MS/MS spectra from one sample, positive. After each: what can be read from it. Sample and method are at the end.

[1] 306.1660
Small peaks (up to 15%)	84.045 [C4H6NO+] 104.071 [C4H10NO2+] 108.044 [C6H6NO+ loss of C6H18N2O5] 110.060 [C6H8NO+ loss of C6H16N2O5] 134.060 [C8H8NO+ loss of C4H16N2O5] 167.082 [C8H11N2O2+ loss of C4H13NO4] 193.097 [C10H13N2O2+ loss of C2H11NO4] 194.081 [C10H12NO3+ loss of C2H12N2O3] 212.092 [C10H14NO4+ loss of C2H10N2O2] 226.120 229.119 [C10H17N2O4+ loss of C2H7NO2] 235.108 [C12H15N2O3+ loss of H9NO3]
Mid-size peaks (15 to 50%)	83.061 [C4H7N2+] 90.977 135.044 [C8H7O2+ loss of C4H17N3O4] 152.071 [C8H10NO2+ loss of C4H14N2O4] 168.066 [C8H10NO3+ loss of C4H14N2O3] 187.108 [C8H15N2O3+ loss of C4H9NO3] 208.108 [C10H14N3O2+ loss of C2H10O4] 227.103 [C10H15N2O4+ loss of C2H9NO2] 252.135 [C12H18N3O3+ loss of 3 H2O] 270.145 [C12H20N3O4+ loss of 2 H2O] 271.130 [C12H19N2O5+ loss of H2O + NH3] 288.156 [C12H22N3O5+ loss of H2O]
Big peaks (over 50%)	125.071 [C6H9N2O+ loss of C6H15NO5] 179.082 [C9H11N2O2+ loss of C3H13NO4] 289.140 [C12H21N2O6+ loss of NH3] 306.167 [precursor]
Assignment: Ion C12H24N3O6+, likely [M+H]+ of C12H23N3O6; structure open. Retention time: 0.6 min.

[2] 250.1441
Small peaks (up to 15%)	84.045 [C4H6NO+ loss of C10H14O2] 85.029 [C4H5O2+ loss of C10H15NO] 87.044 [C4H7O2+ loss of C10H13NO] 96.045 [C5H6NO+ loss of C9H14O2] 97.029 [C5H5O2+ loss of C9H15NO] 98.060 [C5H8NO+ loss of C9H12O2] 100.076 [C5H10NO+ loss of C9H10O2] 104.071 [C4H10NO2+ loss of C10H10O] 111.044 [C6H7O2+ loss of C8H13NO] 126.055 [C6H8NO2+ loss of C8H12O] 128.071 [C6H10NO2+ loss of C8H10O] 138.055 [C7H8NO2+ loss of C7H12O] 140.071 [C7H10NO2+ loss of C7H10O] 141.055 [C7H9O3+ loss of C7H11N] 144.066 [C6H10NO3+ loss of C8H10] 158.082 [C7H12NO3+ loss of C7H8] 168.066 [C8H10NO3+ loss of C6H10] 176.107 [C11H14NO+ loss of C3H6O2] 182.081 [C9H12NO3+ loss of C5H8] 186.076 190.122 [C12H16NO+ loss of C2H4O2] 200.092 204.103 [C12H14NO2+ loss of C2H6O] 206.117 [C12H16NO2+ loss of C2H4O] 218.101 232.096 232.133 [C14H18NO2+ loss of H2O]
Big peaks (over 50%)	250.144 [precursor]
Assignment: Ion formula C14H20NO3+; adduct and structure open. Retention time: 0.7 min.

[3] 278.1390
Small peaks (up to 15%)	83.049 [C5H7O+ loss of C10H13NO3] 84.045 [C4H6NO+ loss of C11H14O3] 85.029 [C4H5O2+ loss of C11H15NO2] 100.076 [C5H10NO+ loss of C10H10O3] 110.060 [C6H8NO+ loss of C9H12O3] 111.044 [C6H7O2+ loss of C9H13NO2] 118.086 [C5H12NO2+ loss of C10H8O2] 126.055 [C6H8NO2+ loss of C9H12O2] 128.071 [C6H10NO2+ loss of C9H10O2] 129.055 [C6H9O3+ loss of C9H11NO] 158.082 [C7H12NO3+ loss of C8H8O] 168.066 [C8H10NO3+ loss of C7H10O] 186.092 [C12H12NO+ loss of C3H8O3] 200.108 [C13H14NO+ loss of C2H6O3] 204.102 [C12H14NO2+ loss of C3H6O2] 204.138 [C13H18NO+ loss of C2H2O3] 218.118 [C13H16NO2+ loss of C2H4O2] 218.153 232.097 [C13H14NO3+ loss of C2H6O] 232.133 [C14H18NO2+ loss of CH2O2] 234.148 [C14H20NO2+ loss of CO2] 243.087 246.114 246.134 260.093 260.129 [C15H18NO3+ loss of H2O] 260.165
Big peaks (over 50%)	278.140 [precursor]
Assignment: Ion formula C15H20NO4+; adduct and structure open. Retention time: 0.7 min.

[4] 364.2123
Small peaks (up to 15%)	82.065 [C5H8N+] 95.049 [C6H7O+] 98.061 [C5H8NO+] 107.086 [C8H11+] 110.060 [C6H8NO+] 111.044 [C6H7O2+] 124.112 [C8H14N+] 126.055 [C6H8NO2+] 128.071 [C6H10NO2+] 138.055 [C7H8NO2+] 152.071 [C8H10NO2+] 168.066 [C8H10NO3+ loss of C12H20O2] 194.117 [C11H16NO2+ loss of C9H14O3] 265.071 266.175 [C15H24NO3+ loss of C5H6O2] 277.119 283.084 311.076 311.113 314.176 [C19H24NO3+ loss of CH6O2] 329.085 332.153 332.187 [C19H26NO4+ loss of CH4O] 346.132 346.168 346.202 [C20H28NO4+ loss of H2O] 347.125
Big peaks (over 50%)	364.212 [precursor]
Assignment: Ion C20H30NO5+, likely [M+H]+ of C20H29NO5; structure open. Retention time: 0.7 min.

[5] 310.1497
Small peaks (up to 15%)	83.049 [C5H7O+] 87.044 [C4H7O2+] 98.060 [C5H8NO+] 99.044 [C5H7O2+] 111.044 [C6H7O2+ loss of C6H17NO6] 125.060 [C7H9O2+ loss of C5H15NO6] 126.055 [C6H8NO2+ loss of C6H16O6] 140.071 [C7H10NO2+ loss of C5H14O6] 165.091 [C10H13O2+ loss of C2H11NO6] 192.102 [C11H14NO2+ loss of CH10O6] 242.104 243.087 [C11H15O6+ loss of CH9NO2] 252.123 265.118
Mid-size peaks (15 to 50%)	84.045 [C4H6NO+] 85.029 [C4H5O2+] 88.039 [C3H6NO2+] 97.029 [C5H5O2+] 102.055 [C4H8NO2+] 116.071 [C5H10NO2+ loss of C7H14O6] 127.039 [C6H7O3+ loss of C6H17NO5] 130.087 [C6H12NO2+ loss of C6H12O6] 146.081 [C6H12NO3+ loss of C6H12O5] 165.055 [C9H9O3+ loss of C3H15NO5] 250.145 260.114 [C11H18NO6+ loss of CH6O2] 293.113
Big peaks (over 50%)	278.124 [C11H20NO7+ loss of CH4O]
Assignment: Ion C12H24NO8+, likely [M+H]+ of C12H23NO8; structure open. Retention time: 0.8 min.

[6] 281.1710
Small peaks (up to 15%)	84.045 [C4H6NO+ loss of C7H19NO5] 96.045 [C5H6NO+ loss of C6H19NO5] 97.029 [C5H5O2+ loss of C6H20N2O4] 98.060 [C5H8NO+ loss of C6H17NO5] 127.039 [C6H7O3+ loss of C5H18N2O3] 140.071 [C7H10NO2+ loss of C4H15NO4] 141.055 158.082 182.081 [C9H12NO3+ loss of C2H13NO3] 200.092 [C9H14NO4+ loss of C2H11NO2] 218.103 [C9H16NO5+ loss of C2H9NO] 245.130 263.103 263.139
Mid-size peaks (15 to 50%)	144.066 [C6H10NO3+ loss of C5H15NO3] 168.066 [C8H10NO3+ loss of C3H15NO3] 236.113 [C9H18NO6+ loss of C2H7N]
Big peaks (over 50%)	126.055 [C6H8NO2+ loss of C5H17NO4] 138.055 [C7H8NO2+ loss of C4H17NO4] 186.076 [C8H12NO4+ loss of C3H13NO2] 204.087 [C8H14NO5+ loss of C3H11NO]
Assignment: Ion C11H25N2O6+, likely [M+NH4]+ of C11H21NO6; structure open. Retention time: 0.8 min.
Chance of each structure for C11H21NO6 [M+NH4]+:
  CC(=O)NC1C(OC(C)C)OC(CO)C(O)C1O: 41%
  CCCOC1OC(CO)C(O)C(O)C1NC(C)=O: 26%
  other: 33%

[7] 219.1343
Small peaks (up to 15%)	83.049 83.061 [C4H7N2+ loss of C5H12O4] 84.044 [C4H6NO+ loss of C5H13NO3] 85.029 95.049 95.060 97.029 99.044 [C5H7O2+ loss of C4H12N2O2] 110.060 [C6H8NO+ loss of C3H11NO3] 111.044 [C6H7O2+ loss of C3H12N2O2] 111.055 114.055 [C5H8NO2+ loss of C4H11NO2] 126.055 [C6H8NO2+ loss of C3H11NO2] 127.059 128.071 138.055 [C7H8NO2+ loss of C2H11NO2] 169.097 [C8H13N2O2+ loss of CH6O2] 170.082 [C8H12NO3+ loss of CH7NO] 172.943 203.143
Mid-size peaks (15 to 50%)	96.044 [C5H6NO+ loss of C4H13NO3] 113.071 [C5H9N2O+ loss of C4H10O3] 125.071 [C6H9N2O+ loss of C3H10O3] 139.059 219.134 [precursor]
Big peaks (over 50%)	187.108 [C8H15N2O3+ loss of CH4O]
Assignment: Ion formula C9H19N2O4+; adduct and structure open. Retention time: 0.8 min.

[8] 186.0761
Small peaks (up to 15%)	81.034 84.045 [C4H6NO+ loss of C4H6O3] 97.029 [C5H5O2+ loss of C3H7NO2] 108.045 109.029 [C6H5O2+ loss of C2H7NO2] 127.039 [C6H7O3+ loss of C2H5NO] 168.066 [C8H10NO3+ loss of H2O]
Mid-size peaks (15 to 50%)	96.044 [C5H6NO+ loss of C3H6O3] 98.060 [C5H8NO+ loss of C3H4O3] 126.055 [C6H8NO2+ loss of C2H4O2] 144.066 [C6H10NO3+ loss of C2H2O] 186.076 [precursor]
Big peaks (over 50%)	138.055 [C7H8NO2+ loss of CH4O2]
Assignment: Ion formula C8H12NO4+; adduct and structure open. May be an in-source fragment. Retention time: 0.9 min.

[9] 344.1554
Small peaks (up to 15%)	81.034 99.044 [C5H7O2+] 103.039 [C4H7O3+] 109.029 [C6H5O2+] 111.044 [C6H7O2+] 129.055 [C6H9O3+] 138.055 139.039 155.034 [C7H7O4+ loss of C5H19NO6] 165.076 [C6H13O5+ loss of C6H13NO5] 223.060 259.082 [C11H15O7+ loss of CH11NO3] 327.112
Mid-size peaks (15 to 50%)	87.044 [C4H7O2+] 91.039 [C3H7O3+] 241.071 [C11H13O6+ loss of CH13NO4] 295.103 [C11H19O9+ loss of CH7NO]
Big peaks (over 50%)	85.029 [C4H5O2+] 97.029 [C5H5O2+] 115.039 [C5H7O3+] 127.039 [C6H7O3+] 133.050 [C5H9O4+] 145.050 [C6H9O4+ loss of C6H17NO6] 163.060 [C6H11O5+ loss of C6H15NO5]
Assignment: Ion C12H26NO10+, likely [M+NH4]+ of C12H22O10; structure open. Retention time: 0.9 min.

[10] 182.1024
Small peaks (up to 15%)	87.044 [C4H7O2+ loss of C2H9NO3] 97.029 [C5H5O2+ loss of CH11NO3] 103.039 [C4H7O3+ loss of C2H9NO2] 132.066 136.076 164.071
Mid-size peaks (15 to 50%)	85.029 [C4H5O2+ loss of C2H11NO3] 115.039 [C5H7O3+ loss of CH9NO2]
Big peaks (over 50%)	133.050 [C5H9O4+ loss of CH7NO]
Assignment: Ion C6H16NO5+, likely [M+NH4]+ of C6H12O5; structure open. Retention time: 0.9 min.
Chance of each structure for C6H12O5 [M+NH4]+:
  Methyl alpha-arabinofuranoside, COC1OC(CO)C(O)C1O: 23%
  COC1OCC(O)C(O)C1O: 21%
  2-(hydroxymethyl)-2-methoxyoxolane-3,4-diol, COC1(CO)OCC(O)C1O: 3%
  4-(hydroxymethyl)-2-methoxyoxolane-3,4-diol, COC1OCC(O)(CO)C1O (in silico): 3%
  other: 50%

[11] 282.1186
Small peaks (up to 15%)	81.034 [C5H5O+] 85.029 [C4H5O2+ loss of C6H15NO6] 95.049 [C6H7O+ loss of C4H13NO7] 96.044 99.044 [C5H7O2+ loss of C5H13NO6] 103.039 [C4H7O3+ loss of C6H13NO5] 115.039 [C5H7O3+ loss of C5H13NO5] 123.044 [C7H7O2+ loss of C3H13NO6] 126.055 139.039 141.055 145.050 [C6H9O4+ loss of C4H11NO4] 151.075 [C9H11O2+ loss of CH9NO6] 169.050 [C8H9O4+ loss of C2H11NO4] 197.081 215.055 [C9H11O6+ loss of CH9NO2] 229.071 [C10H13O6+ loss of 2 H2O + NH3] 232.081 233.066 [C9H13O7+ loss of CH7NO] 250.092 [C9H16NO7+ loss of CH4O] 264.122 265.119
Mid-size peaks (15 to 50%)	109.029 [C6H5O2+ loss of C4H15NO6] 197.045 [C9H9O5+ loss of CH11NO3] 205.071 [C8H13O6+ loss of C2H7NO2]
Big peaks (over 50%)	97.029 [C5H5O2+ loss of C5H15NO6] 127.039 [C6H7O3+ loss of C4H13NO5] 187.060 [C8H11O5+ loss of C2H9NO3]
Assignment: Ion C10H20NO8+, likely [M+NH4]+ of C10H16O8; structure open. Retention time: 1.0 min.

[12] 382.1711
Small peaks (up to 15%)	83.049 [C5H7O+] 84.045 [C4H6NO+] 85.029 [C4H5O2+] 96.045 [C5H6NO+] 97.029 [C5H5O2+] 98.060 [C5H8NO+] 110.060 111.044 [C6H7O2+] 127.039 [C6H7O3+] 128.071 [C6H10NO2+] 146.081 [C6H12NO3+] 160.097 170.081 [C8H12NO3+] 174.113 188.092 [C8H14NO4+ loss of C7H14O6] 210.076 270.097 332.134
Mid-size peaks (15 to 50%)	126.055 [C6H8NO2+] 144.066 [C6H10NO3+] 168.066 [C8H10NO3+] 186.076 [C8H12NO4+ loss of C7H16O6]
Big peaks (over 50%)	138.055 [C7H8NO2+] 204.087 [C8H14NO5+ loss of C7H14O5]
Assignment: Ion C15H28NO10+, likely [M+H]+ of C15H27NO10; structure open. Retention time: 1.0 min.

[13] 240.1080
Small peaks (up to 15%)	87.044 95.013 97.028 [C5H5O2+ loss of C3H13NO5] 99.044 [C5H7O2+ loss of C3H11NO5] 101.060 [C5H9O2+ loss of C3H9NO5] 103.039 111.044 [C6H7O2+ loss of C2H11NO5] 113.023 [C5H5O3+ loss of C3H13NO4] 119.034 [C4H7O4+ loss of C4H11NO3] 123.008 127.039 [C6H7O3+ loss of C2H11NO4] 131.034 141.018 [C6H5O4+ loss of C2H13NO3] 159.065 [C7H11O4+ loss of CH7NO3]
Mid-size peaks (15 to 50%)	85.029 [C4H5O2+ loss of C4H13NO5] 173.045 [C7H9O5+ loss of CH9NO2] 191.055 [C7H11O6+ loss of CH7NO]
Big peaks (over 50%)	155.034 [C7H7O4+ loss of CH11NO3]
Assignment: Ion C8H18NO7+, likely [M+NH4]+ of C8H14O7; structure open. Retention time: 1.0 min.

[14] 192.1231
Small peaks (up to 15%)	81.034 84.045 [C4H6NO+ loss of C4H12O3] 85.029 [C4H5O2+ loss of C4H13NO2] 85.065 [C5H9O+ loss of C3H9NO3] 86.032 86.060 [C4H8NO+ loss of C4H10O3] 87.044 98.060 [C5H8NO+ loss of C3H10O3] 100.076 [C5H10NO+ loss of C3H8O3] 104.071 [C4H10NO2+ loss of C4H8O2] 112.076 116.071 128.071 [C6H10NO2+ loss of C2H8O2] 142.086 [C7H12NO2+ loss of CH6O2]
Mid-size peaks (15 to 50%)	97.065 [C6H9O+ loss of C2H9NO3] 113.060 [C6H9O2+ loss of C2H9NO2] 118.086 [C5H12NO2+ loss of C3H6O2] 143.070 [C7H11O3+ loss of CH7NO] 160.097 [C7H14NO3+ loss of CH4O] 192.123 [precursor]
Big peaks (over 50%)	99.044 [C5H7O2+ loss of C3H11NO2]
Assignment: Ion formula C8H18NO4+; adduct and structure open. Retention time: 1.0 min.

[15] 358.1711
Small peaks (up to 15%)	81.034 [C5H5O+] 83.049 [C5H7O+] 91.039 [C3H7O3+] 101.060 [C5H9O2+] 109.029 [C6H5O2+] 115.039 [C5H7O3+] 133.050 [C5H9O4+] 141.055 [C7H9O3+] 199.060 255.087 [C12H15O6+ loss of CH13NO4] 273.097 309.119 [C12H21O9+ loss of CH7NO]
Mid-size peaks (15 to 50%)	87.044 [C4H7O2+] 97.029 [C5H5O2+] 99.044 [C5H7O2+] 111.044 [C6H7O2+] 127.039 [C6H7O3+] 129.055 [C6H9O3+] 147.065 [C6H11O4+] 159.065 [C7H11O4+ loss of C6H17NO6] 163.060 [C6H11O5+ loss of C7H17NO5] 177.076 [C7H13O5+ loss of C6H15NO5]
Big peaks (over 50%)	75.044 [C3H7O2+] 85.029 [C4H5O2+] 145.050 [C6H9O4+]
Assignment: Ion C13H28NO10+, likely [M+NH4]+ of C13H24O10; structure open. Retention time: 1.0 min.

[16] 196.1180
Small peaks (up to 15%)	83.049 97.029 [C5H5O2+ loss of C2H13NO3] 99.044 [C5H7O2+ loss of C2H11NO3] 101.060 [C5H9O2+ loss of C2H9NO3] 111.044 115.039 [C5H7O3+ loss of C2H11NO2] 129.055 [C6H9O3+ loss of CH9NO2] 146.081
Mid-size peaks (15 to 50%)	75.044 [C3H7O2+ loss of C4H11NO3] 85.029 [C4H5O2+ loss of C3H13NO3] 147.065 [C6H11O4+ loss of CH7NO]
Big peaks (over 50%)	87.044 [C4H7O2+ loss of C3H11NO3]
Assignment: Ion formula C7H18NO5+; adduct and structure open. Retention time: 1.0 min.

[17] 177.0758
Small peaks (up to 15%)	81.034 [C5H5O+ loss of C2H8O4] 101.023 105.055 [C4H9O3+ loss of C3H4O2] 111.044 [C6H7O2+ loss of CH6O3] 113.060 [C6H9O2+ loss of CH2O2 + H2O] 141.055 145.050 [C6H9O4+ loss of CH4O] 159.066 [C7H11O4+ loss of H2O]
Mid-size peaks (15 to 50%)	75.044 [C3H7O2+ loss of C4H6O3] 87.044 [C4H7O2+ loss of C3H6O3] 97.029 [C5H5O2+ loss of C2H8O3] 99.044 [C5H7O2+ loss of C2H6O3] 109.029 [C6H5O2+ loss of CH8O3] 127.039 [C6H7O3+ loss of CH6O2]
Big peaks (over 50%)	85.029 [C4H5O2+ loss of C3H8O3]
Assignment: Ion formula C7H13O5+; adduct and structure open. May be an in-source fragment. Retention time: 1.0 min.

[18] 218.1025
Small peaks (up to 15%)	81.034 83.049 [C5H7O+ loss of C4H9NO4] 85.029 [C4H5O2+ loss of C5H11NO3] 86.060 90.055 [C3H8NO2+ loss of C6H8O3] 96.045 [C5H6NO+ loss of C4H10O4] 97.028 [C5H5O2+ loss of C4H11NO3] 99.044 [C5H7O2+ loss of C4H9NO3] 108.044 [C6H6NO+ loss of C3H10O4] 109.029 [C6H5O2+ loss of C3H11NO3] 111.044 [C6H7O2+ loss of C3H9NO3] 112.076 [C6H10NO+ loss of C3H6O4] 113.060 [C6H9O2+ loss of C3H7NO3] 128.071 [C6H10NO2+ loss of C3H6O3] 129.055 [C6H9O3+ loss of C3H7NO2] 141.055 [C7H9O3+ loss of C2H7NO2] 186.076 [C8H12NO4+ loss of CH4O] 200.092 [C9H14NO4+ loss of H2O] 218.102 [precursor]
Mid-size peaks (15 to 50%)	84.045 [C4H6NO+ loss of C5H10O4] 98.060 [C5H8NO+ loss of C4H8O4] 140.071 [C7H10NO2+ loss of C2H6O3] 144.066 [C6H10NO3+ loss of C3H6O2] 158.081 [C7H12NO3+ loss of C2H4O2] 168.066 [C8H10NO3+ loss of CH6O2] 182.081 [C9H12NO3+ loss of 2 H2O]
Big peaks (over 50%)	126.055 [C6H8NO2+ loss of C3H8O3] 138.055 [C7H8NO2+ loss of C2H8O3]
Assignment: Ion formula C9H16NO5+; adduct and structure open. Retention time: 1.0 min.

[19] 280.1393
Small peaks (up to 15%)	84.045 [C4H6NO+ loss of C7H16O6] 98.060 [C5H8NO+ loss of C6H14O6] 116.071 [C5H10NO2+ loss of C6H12O5] 120.066 [C4H10NO3+ loss of C7H12O4] 128.071 [C6H10NO2+ loss of C5H12O5] 176.092 [C7H14NO4+ loss of C4H8O3] 182.081 [C9H12NO3+ loss of C2H10O4] 188.056 220.081 [C8H14NO6+ loss of C3H8O] 262.126
Mid-size peaks (15 to 50%)	83.049 [C5H7O+ loss of C6H15NO6] 88.039 [C3H6NO2+ loss of C8H16O5] 97.029 [C5H5O2+ loss of C6H17NO5] 111.044 [C6H7O2+ loss of C5H15NO5] 118.050 [C4H8NO3+ loss of C7H14O4] 126.055 [C6H8NO2+ loss of C5H14O5] 141.055 [C7H9O3+ loss of C4H13NO4] 142.050 [C6H8NO3+ loss of C5H14O4] 144.066 [C6H10NO3+ loss of C5H12O4] 160.061 [C6H10NO4+ loss of C5H12O3] 168.066 [C8H10NO3+ loss of C3H12O4] 170.081 [C8H12NO3+ loss of C3H10O4] 194.102 [C7H16NO5+ loss of C4H6O2] 206.066 [C7H12NO6+ loss of C4H10O] 212.092 [C10H14NO4+ loss of CH8O3] 230.102 [C10H16NO5+ loss of CH6O2] 262.092
Big peaks (over 50%)	248.113 [C10H18NO6+ loss of CH4O]
Assignment: Ion C11H22NO7+, likely [M+H]+ of C11H21NO7; structure open. Retention time: 1.0 min.

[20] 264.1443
Small peaks (up to 15%)	98.060 [C5H8NO+ loss of C6H14O5] 114.055 [C5H8NO2+ loss of C6H14O4] 130.086 [C6H12NO2+ loss of C5H10O4] 138.055 [C7H8NO2+ loss of C4H14O4] 154.050 155.034 196.062 232.083 246.113
Mid-size peaks (15 to 50%)	84.045 [C4H6NO+ loss of C7H16O5] 86.060 [C4H8NO+ loss of C7H14O5] 96.044 [C5H6NO+ loss of C6H16O5] 110.060 [C6H8NO+ loss of C5H14O5] 115.039 [C5H7O3+ loss of C6H15NO3] 118.086 [C5H12NO2+ loss of C6H10O4] 128.071 [C6H10NO2+ loss of C5H12O4] 129.055 [C6H9O3+ loss of C5H13NO3] 144.066 [C6H10NO3+ loss of C5H12O3] 146.081 [C6H12NO3+ loss of C5H10O3] 196.097 [C10H14NO3+ loss of CH8O3] 214.107 [C10H16NO4+ loss of CH6O2]
Big peaks (over 50%)	83.049 [C5H7O+ loss of C6H15NO5] 85.029 [C4H5O2+ loss of C7H17NO4] 97.029 [C5H5O2+ loss of C6H17NO4] 104.071 [C4H10NO2+ loss of C7H12O4] 111.044 [C6H7O2+ loss of C5H15NO4] 126.055 [C6H8NO2+ loss of C5H14O4] 232.118 [C10H18NO5+ loss of CH4O]
Assignment: Ion formula C11H22NO6+; adduct and structure open. Class: Organooxygen compounds. Retention time: 1.0 min.

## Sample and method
Source given for the study: Ocean Environmental Samples
MS platform: Q Exactive
Study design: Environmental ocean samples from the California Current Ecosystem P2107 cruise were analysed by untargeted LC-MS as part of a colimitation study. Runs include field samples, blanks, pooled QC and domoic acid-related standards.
This injection: method: Q Exactive
Data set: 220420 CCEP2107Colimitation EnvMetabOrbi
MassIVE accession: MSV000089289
